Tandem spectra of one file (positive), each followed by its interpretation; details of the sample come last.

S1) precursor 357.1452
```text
> 188.0344[1.000] <C10H6NO3+>
> 325.1182[0.344] <C18H17N2O4+ (CH4O lost)>
> 206.0448[0.115] <C10H8NO4+>
> 150.0916[0.071] <C9H12NO+>
> 297.1236[0.053] <C17H17N2O3+ (C2H4O2 lost)>
> 220.0611[0.034]
> 343.1291[0.031]
> 339.0799[0.011]
> 120.0446[0.011]
```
Tentative composition C19H21N2O5+. Confidence 0.85. RT = 245 s

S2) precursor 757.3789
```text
> 757.3790[1.000] <C39H58NaO13+ (precursor)>
> 713.3879[0.211] <C38H58NaO11+ (CO2 lost)>
> 395.1671[0.133] <C18H28NaO8+>
> 671.3721[0.122]
> 353.1576[0.092] <C16H26NaO7+>
> 509.3224[0.031] <C30H46NaO5+>
> 184.0741[0.028] <C9H12O4+•>
> 223.0357[0.025]
> 217.0536[0.025]
> 133.0490[0.024] <C5H9O4+>
> 394.8582[0.023]
> 305.8576[0.022]
> 139.0792[0.022]
> 96.0190[0.019]
> 94.0662[0.018]
```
C39H58NaO13+; most likely C39H58O13 as [M+Na]+. No structure assigned. Confidence 0.93. RT = 238 s

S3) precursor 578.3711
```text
> 483.3111[1.000] <C30H43O5+ (C2H9NO3 lost)>
> 111.0804[0.447] <C7H11O+>
> 465.3020[0.345] <C30H41O4+>
> 501.3203[0.264] <C30H45O6+ (C2H7NO2 lost)>
> 137.0962[0.222] <C9H13O+>
> 165.0909[0.142]
> 333.2075[0.138] <C20H29O4+>
> 95.0856[0.136] <C7H11+>
> 139.0754[0.135] <C8H11O2+>
> 95.0491[0.126] <C6H7O+>
> 97.0647[0.124] <C6H9O+>
> 161.0963[0.122] <C11H13O+>
> 127.0390[0.100]
> 85.0283[0.100]
> 285.1865[0.098]
> 123.0803[0.096] <C8H11O+>
> 151.1120[0.096] <C10H15O+>
> 121.1012[0.090] <C9H13+>
```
[M+NH4]+ of C32H48O8. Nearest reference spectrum Cucurbitacin q1, CC(=O)OC(C)(C)C=CC(=O)C(C)(O)C1C(O)CC2(C)C3CC=C4C(CC(O)C(O)C4(C)C)C3(C)C(=O)CC12C; the fit is partial, so an isomer is as likely. RT = 240 s

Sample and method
Source: Cucumis melo
Mass spectrometer: Q Exactive
Study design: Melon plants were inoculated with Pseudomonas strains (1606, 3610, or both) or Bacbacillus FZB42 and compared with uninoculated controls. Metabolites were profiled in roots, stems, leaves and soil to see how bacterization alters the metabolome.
Material: leaf 6
Treatment: Pseudomonas 3610
Title: bacterized plants
Tags: Bacterized plants
